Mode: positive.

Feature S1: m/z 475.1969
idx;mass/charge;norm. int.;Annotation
1;147.0805;84;C10H11O+
2;175.0759;97;C11H11O2+
3;189.0917;72;C12H13O2+
4;193.0863;332;C11H13O3+
5;217.0863;342;C13H13O3+
6;235.0968;999;C13H15O4+
7;253.1073;82;C13H17O5+
8;475.1970;310;precursor
Composition C25H31O9+; not identified further. Eluted at 1303 s.

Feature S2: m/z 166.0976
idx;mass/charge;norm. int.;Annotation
1;50.9024;54;
2;56.0500;94;C3H6N+ loss of C5H6N2O
3;65.0283;72;
4;84.0448;83;C4H6NO+ loss of C4H6N2
5;124.0873;999;C6H10N3+ loss of C2H2O
6;133.0763;73;
7;159.8918;68;
8;166.0973;746;precursor
Likely formula C8H11N3O ([M+H]+, ion C8H12N3O+). Eluted at 1242 s.
Ranked candidates for C8H11N3O [M+H]+: CC(=O)Nc1ccc(C)c(N)n1 (in silico) (0.05); CC(=O)Nc1cc(C)cc(N)n1 (in silico) (0.03); CC(=O)Nc1nc(N)ccc1C (in silico) (0.03); other (0.89)

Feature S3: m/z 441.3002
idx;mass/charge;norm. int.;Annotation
1;69.0701;233;C5H9+
2;81.0702;53;C6H9+
3;93.0701;91;C7H9+
4;107.0854;112;C8H11+
5;109.0649;53;C7H9O+
6;149.1323;47;C11H17+
7;191.1071;90;C12H15O2+
8;315.2322;999;C21H31O2+ loss of C7H10O2
Ion formula probably C28H41O4+. Eluted at 1239 s.

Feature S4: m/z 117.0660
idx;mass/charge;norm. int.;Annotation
1;57.0452;108;C2H5N2+ loss of C2H4O2
2;59.0608;117;C2H7N2+ loss of C2H2O2
3;60.0448;45;C2H6NO+ loss of C2H3NO
4;75.0555;999;C2H7N2O+ loss of C2H2O
5;76.0395;211;C2H6NO2+ loss of C2H3N
6;85.0399;52;C3H5N2O+ loss of CH4O
Likely formula C4H8N2O2 ([M+H]+, ion C4H9N2O2+). Eluted at 1293 s.
Ranked candidates for C4H8N2O2 [M+H]+: N-[(Z)-methoxyiminomethyl]acetamide, CON=CNC(C)=O (0.04); CC(=O)NNC(C)=O (0.04); methyl N'-acetylcarbamimidate, COC(N)=NC(C)=O (0.04); other (0.88)

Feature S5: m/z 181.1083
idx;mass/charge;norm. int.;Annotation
1;57.0452;139;C2H5N2+ loss of C6H8N2O
2;57.9352;263;
3;58.0292;288;C2H4NO+ loss of C6H9N3
4;98.9618;92;
5;99.0555;999;C4H7N2O+ loss of C4H6N2
6;109.0397;46;C5H5N2O+ loss of C3H8N2
7;116.9721;834;
8;123.0808;46;
9;139.9881;482;
10;140.0819;240;C6H10N3O+ loss of C2H3N
11;181.1078;342;precursor
Composition C8H13N4O+; not identified further. Another ion of the same compound would help confirm this. Eluted at 1260 s.

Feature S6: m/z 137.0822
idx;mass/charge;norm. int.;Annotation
1;54.0343;364;C3H4N+ loss of C3H5N3
2;55.0422;867;
3;56.0500;47;C3H6N+ loss of C3H3N3
4;67.0292;39;C3H3N2+ loss of C3H6N2
5;68.0498;123;C4H6N+ loss of C2H3N3
6;69.0449;187;C3H5N2+ loss of C3H4N2
7;81.0448;56;C4H5N2+ loss of C2H4N2
8;81.0698;38;
9;95.0606;281;C5H7N2+ loss of CH2N2
10;95.0855;49;
11;96.0558;485;C4H6N3+ loss of C2H3N
12;96.0810;45;
13;97.0637;194;
14;109.0765;55;
15;110.0717;326;C5H8N3+ loss of HCN
16;120.0558;41;C6H6N3+ loss of NH3
17;122.0592;39;
18;137.0823;999;precursor
Composition C6H9N4+; not identified further. Eluted at 1326 s.

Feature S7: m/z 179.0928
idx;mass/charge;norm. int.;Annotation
1;56.0136;999;C2H2NO+ loss of C6H9N3
2;58.0655;58;C3H8N+ loss of C5H3N3O
3;68.0498;74;C4H6N+ loss of C4H5N3O
4;83.0604;55;C4H7N2+ loss of C4H4N2O
5;91.0543;83;
6;92.0576;109;
7;95.0604;109;C5H7N2+ loss of C3H4N2O
8;97.0398;760;C4H5N2O+ loss of C4H6N2
9;97.0760;100;C5H9N2+ loss of C3H2N2O
10;120.0537;72;
11;122.0396;51;
12;124.0868;83;C6H10N3+ loss of C2HNO
13;136.0213;71;
14;137.0821;379;C6H9N4+ loss of C2H2O
15;138.0665;128;C6H8N3O+ loss of C2H3N
16;138.1030;79;
17;155.9746;200;
18;162.1024;109;
19;179.0939;536;precursor
Composition C8H11N4O+; not identified further. Eluted at 1247 s.

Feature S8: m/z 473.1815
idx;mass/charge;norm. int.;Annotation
1;119.0855;54;C9H11+
2;165.0910;48;C10H13O2+
3;221.0813;258;C12H13O4+
4;409.1661;142;C24H25O6+ loss of CH2O2 + H2O
5;427.1754;105;C24H27O7+ loss of CH2O2
6;455.1701;999;C25H27O8+ loss of H2O
7;473.1810;601;precursor
Ion formula probably C25H29O9+. Eluted at 1308 s.

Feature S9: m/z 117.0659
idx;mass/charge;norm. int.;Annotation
1;57.0451;94;C2H5N2+ loss of C2H4O2
2;58.0293;59;C2H4NO+ loss of C2H5NO
3;59.0370;54;
4;59.0607;127;C2H7N2+ loss of C2H2O2
5;60.0448;87;C2H6NO+ loss of C2H3NO
6;72.0446;146;C3H6NO+ loss of CH3NO
7;75.0555;999;C2H7N2O+ loss of C2H2O
8;76.0395;223;C2H6NO2+ loss of C2H3N
9;85.0397;68;C3H5N2O+ loss of CH4O
Likely formula C4H8N2O2 ([M+H]+, ion C4H9N2O2+). Eluted at 1248 s.
Ranked candidates for C4H8N2O2 [M+H]+: N-[(Z)-methoxyiminomethyl]acetamide, CON=CNC(C)=O (0.04); CC(=O)NNC(C)=O (0.04); methyl N'-acetylcarbamimidate, COC(N)=NC(C)=O (0.04); other (0.88)

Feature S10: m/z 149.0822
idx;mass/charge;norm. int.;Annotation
1;67.0294;999;C3H3N2+ loss of C4H6N2
2;68.0498;182;C4H6N+ loss of C3H3N3
3;81.0449;94;C4H5N2+ loss of C3H4N2
4;107.0605;100;C6H7N2+ loss of CH2N2
5;108.0557;73;C5H6N3+ loss of C2H3N
6;108.0684;573;C6H8N2+•
7;122.0715;167;C6H8N3+ loss of HCN
8;140.0821;42;
9;149.0824;293;precursor
Composition C7H9N4+; not identified further. Eluted at 1274 s.

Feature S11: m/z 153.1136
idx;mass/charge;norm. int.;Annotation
1;59.0607;54;C2H7N2+ loss of C5H6N2
2;68.0497;91;C4H6N+ loss of C3H7N3
3;69.0451;98;C3H5N2+ loss of C4H8N2
4;70.0654;315;C4H8N+ loss of C3H5N3
5;71.0606;84;C3H7N2+ loss of C4H6N2
6;72.0809;60;C4H10N+ loss of C3H3N3
7;79.9968;98;
8;83.0605;55;C4H7N2+ loss of C3H6N2
9;85.0762;202;C4H9N2+ loss of C3H4N2
10;89.0022;560;
11;95.0606;203;C5H7N2+ loss of C2H6N2
12;98.0076;191;
13;109.0761;56;C6H9N2+ loss of CH4N2
14;110.0716;292;C5H8N3+ loss of C2H5N
15;111.0798;101;
16;111.0919;226;C6H11N2+ loss of CH2N2
17;112.0181;189;
18;112.0506;67;
19;112.0872;710;C5H10N3+ loss of C2H3N
20;117.9600;145;
21;118.9673;29;
22;126.1026;51;C6H12N3+ loss of HCN
23;135.0916;67;
24;135.9701;90;
25;136.0873;179;C7H10N3+ loss of NH3
26;138.0665;63;
27;140.9757;29;
28;153.1137;999;precursor
Composition C7H13N4+; not identified further. Eluted at 1276 s.

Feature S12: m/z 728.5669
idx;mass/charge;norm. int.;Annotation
1;55.0547;162;C4H7+
2;67.0545;49;C5H7+
3;69.0701;186;C5H9+
4;79.0543;169;C6H7+
5;81.0702;60;C6H9+
6;83.0859;46;C6H11+
7;91.0546;47;C7H7+
8;93.0702;147;C7H9+
9;94.0654;136;C6H8N+
10;95.0855;48;C7H11+
11;96.0810;55;C6H10N+
12;105.0701;148;C8H9+
13;107.0860;47;C8H11+
14;108.0806;74;C7H10N+
15;122.0968;52;C8H12N+
16;259.2431;135;C19H31+
17;272.2595;72;C16H34NO2+
18;276.2681;469;
19;368.3157;138;C22H42NO3+
20;530.4941;627;C35H64NO2+ loss of C6H14O7
21;532.5078;61;
22;548.5045;774;C35H66NO3+ loss of C6H12O6
23;710.5591;999;C41H76NO8+ loss of H2O
Likely formula C41H77NO9 ([M+H]+, ion C41H78NO9+). Class: Sphingolipids. Eluted at 1254 s.

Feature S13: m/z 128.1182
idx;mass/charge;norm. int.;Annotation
1;58.0655;185;C3H8N+ loss of C3H6N2
2;59.0608;81;C2H7N2+ loss of C4H7N
3;70.0654;612;C4H8N+ loss of C2H6N2
4;85.0398;78;
5;85.0762;223;C4H9N2+ loss of C2H5N
6;86.0602;178;
7;100.0871;68;C4H10N3+ loss of C2H4
8;111.0919;999;C6H11N2+ loss of NH3
9;128.1183;151;precursor
Composition C6H14N3+; not identified further. Eluted at 1264 s.

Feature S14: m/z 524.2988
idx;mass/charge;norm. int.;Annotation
1;55.0548;101;C4H7+
2;67.0546;48;C5H7+
3;69.0701;102;C5H9+
4;79.0545;44;C6H7+
5;83.0857;44;C6H11+
6;339.2899;999;C21H39O3+ loss of C3H8NO6P
7;524.2985;43;precursor
Composition C24H47NO9P+; not identified further. Class: Glycerophospholipids. Eluted at 1440 s.

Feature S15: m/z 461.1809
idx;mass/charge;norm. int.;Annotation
1;147.0807;98;C10H11O+
2;165.0912;50;C10H13O2+
3;175.0752;115;C11H11O2+
4;189.0919;46;C12H13O2+
5;193.0863;356;C11H13O3+
6;217.0865;375;C13H13O3+
7;223.0963;147;C12H15O4+
8;235.0967;999;C13H15O4+
9;239.0911;122;C12H15O5+
10;461.1815;595;precursor
Composition C24H29O9+; not identified further. Eluted at 1240 s.

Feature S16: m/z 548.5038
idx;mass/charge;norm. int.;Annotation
1;55.0546;149;C4H7+
2;56.0500;43;C3H6N+
3;67.0545;83;C5H7+
4;69.0701;174;C5H9+
5;71.8809;34;
6;71.8848;31;
7;79.0300;30;
8;79.0543;81;C6H7+
9;81.0698;72;C6H9+
10;83.0856;59;C6H11+
11;91.0543;55;C7H7+
12;93.0700;54;C7H9+
13;94.0654;50;C6H8N+
14;95.0855;47;C7H11+
15;97.0031;37;
16;97.1019;46;C7H13+
17;105.0702;68;C8H9+
18;107.0858;38;C8H11+
19;108.0812;33;C7H10N+
20;109.1011;43;C8H13+
21;147.1177;38;C11H15+
22;259.2429;48;C19H31+
23;272.2592;188;C16H34NO2+
24;276.2687;417;C19H34N+
25;368.3154;153;
26;484.7723;36;
27;530.4952;294;C35H64NO2+ loss of H2O
28;548.5047;999;precursor
Composition C35H66NO3+; not identified further. Possibly an in-source product of S12. Eluted at 1256 s.

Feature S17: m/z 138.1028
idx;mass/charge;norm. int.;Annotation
1;54.0343;36;C3H4N+ loss of C4H8N2
2;55.0296;35;C2H3N2+ loss of C5H9N
3;56.0136;292;
4;56.0500;303;C3H6N+ loss of C4H6N2
5;57.0578;32;
6;58.0656;58;C3H8N+ loss of C4H4N2
7;68.0497;98;C4H6N+ loss of C3H6N2
8;69.0448;84;C3H5N2+ loss of C4H7N
9;70.0654;133;C4H8N+ loss of C3H4N2
10;80.0496;90;C5H6N+ loss of C2H6N2
11;81.0449;33;C4H5N2+ loss of C3H7N
12;82.0652;66;C5H8N+ loss of C2H4N2
13;83.0606;157;C4H7N2+ loss of C3H5N
14;85.0398;30;
15;94.0653;101;C6H8N+ loss of CH4N2
16;95.0607;168;C5H7N2+ loss of C2H5N
17;96.0558;75;C4H6N3+ loss of C3H6
18;96.0808;75;C6H10N+ loss of CH2N2
19;97.0398;215;
20;97.0763;411;C5H9N2+ loss of C2H3N
21;98.0839;26;
22;110.0714;66;C5H8N3+ loss of C2H4
23;111.0551;63;
24;111.0917;86;C6H11N2+ loss of HCN
25;115.0503;36;
26;121.0762;256;C7H9N2+ loss of NH3
27;121.1010;34;
28;138.1026;999;precursor
Composition C7H12N3+; not identified further. Eluted at 1279 s.

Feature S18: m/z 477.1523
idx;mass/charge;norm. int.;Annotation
1;132.8405;22;
2;147.1831;26;
3;190.2087;29;
4;405.0921;28;
5;415.1555;40;
6;433.1633;122;C24H26NaO6+ loss of CO2
7;459.1425;369;C25H24NaO7+ loss of H2O
8;477.1528;999;precursor
Composition C25H26NaO8+; not identified further. Eluted at 1244 s.

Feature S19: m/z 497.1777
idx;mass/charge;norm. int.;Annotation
1;83.9203;64;
2;178.7969;69;
3;257.0778;294;
4;263.0888;506;C12H16NaO5+
5;453.1893;112;C24H30NaO7+ loss of CO2
6;479.1681;547;C25H28NaO8+ loss of H2O
7;497.1786;999;precursor
Composition C25H30NaO9+; not identified further. Another ion of the same compound would help confirm this. Eluted at 1306 s.

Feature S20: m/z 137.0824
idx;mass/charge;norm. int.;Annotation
1;54.0343;197;C3H4N+ loss of C3H5N3
2;55.0422;666;
3;68.0498;103;C4H6N+ loss of C2H3N3
4;69.0450;188;C3H5N2+ loss of C3H4N2
5;70.0655;28;C4H8N+ loss of C2HN3
6;81.0449;40;C4H5N2+ loss of C2H4N2
7;82.0652;31;C5H8N+ loss of CHN3
8;83.0605;30;C4H7N2+ loss of C2H2N2
9;93.0700;31;
10;94.0654;29;
11;95.0605;284;C5H7N2+ loss of CH2N2
12;96.0559;455;C4H6N3+ loss of C2H3N
13;97.0635;186;
14;109.0757;29;
15;110.0717;297;C5H8N3+ loss of HCN
16;120.0556;36;C6H6N3+ loss of NH3
17;137.0823;999;precursor
Composition C6H9N4+; not identified further. Eluted at 1293 s.

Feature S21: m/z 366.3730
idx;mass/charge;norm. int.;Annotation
1;55.0547;99;C4H7+
2;57.0704;156;C4H9+
3;65.0978;21;
4;67.0543;22;C5H7+
5;69.0661;21;
6;69.0701;132;C5H9+
7;71.0858;28;C5H11+
8;76.0620;24;
9;81.0641;23;
10;81.0701;42;C6H9+
11;83.0857;47;C6H11+
12;97.1012;30;C7H13+
13;121.1014;22;C9H13+
14;162.0735;20;
15;173.0595;22;
16;312.7704;24;
17;331.3354;54;
18;336.9710;26;
19;349.3474;209;C24H45O+ loss of NH3
20;366.3735;999;precursor
Composition C24H48NO+; not identified further. Eluted at 1312 s.

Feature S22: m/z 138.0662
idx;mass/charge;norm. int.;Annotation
1;54.0342;60;C3H4N+ loss of C3H4N2O
2;55.0296;81;C2H3N2+ loss of C4H5NO
3;55.0548;65;C4H7+ loss of C2HN3O
4;56.0135;999;C2H2NO+ loss of C4H6N2
5;56.0499;520;C3H6N+ loss of C3H2N2O
6;57.0578;81;
7;58.0656;82;
8;68.0498;155;C4H6N+ loss of C2H2N2O
9;69.0449;191;C3H5N2+ loss of C3H3NO
10;70.0653;245;C4H8N+ loss of C2N2O
11;80.0496;259;C5H6N+ loss of CH2N2O
12;81.0449;66;C4H5N2+ loss of C2H3NO
13;81.0572;58;
14;82.0652;56;C5H8N+ loss of CN2O
15;83.0605;185;C4H7N2+ loss of C2HNO
16;94.0653;169;
17;95.0605;379;C5H7N2+ loss of HNCO
18;96.0559;97;C4H6N3+ loss of C2H2O
19;96.0811;84;
20;97.0399;515;C4H5N2O+ loss of C2H3N
21;97.0762;775;
22;98.0838;80;
23;110.0713;83;C5H8N3+ loss of CO
24;111.0553;103;C5H7N2O+ loss of HCN
25;111.0915;84;
26;115.0505;100;
27;121.0761;479;
28;138.0664;633;precursor
Composition C6H8N3O+; not identified further. Eluted at 1297 s.

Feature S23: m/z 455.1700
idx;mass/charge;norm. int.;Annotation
1;163.0753;79;C10H11O2+
2;174.0678;22;
3;189.0911;63;C12H13O2+
4;207.1020;105;C12H15O3+
5;231.0654;195;C13H11O4+
6;437.1602;415;C25H25O7+ loss of H2O
7;455.1707;999;precursor
Ion formula probably C25H27O8+. Eluted at 1235 s.

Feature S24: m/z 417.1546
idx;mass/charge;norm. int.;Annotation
1;147.0807;65;C10H11O+
2;175.0754;100;C11H11O2+
3;177.0548;80;C10H9O3+
4;189.0916;96;C12H13O2+
5;193.0864;346;C11H13O3+
6;195.0657;40;C10H11O4+
7;217.0861;380;C13H13O3+
8;235.0969;999;C13H15O4+ loss of C9H10O4
9;417.1555;459;precursor
Composition C22H25O8+; not identified further. Eluted at 1402 s.

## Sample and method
Sample origin: Eurotium cristatum
Study design: Solid-state fermentation of Fuzhuan brick tea with Eurotium cristatum was followed over several days under different temperatures and moisture contents. The design compares fermentation time, temperature and initial moisture, with blanks, media controls and QC runs.
Data set: Chinese Hunan Fuzhuan brick tea project datasets
MassIVE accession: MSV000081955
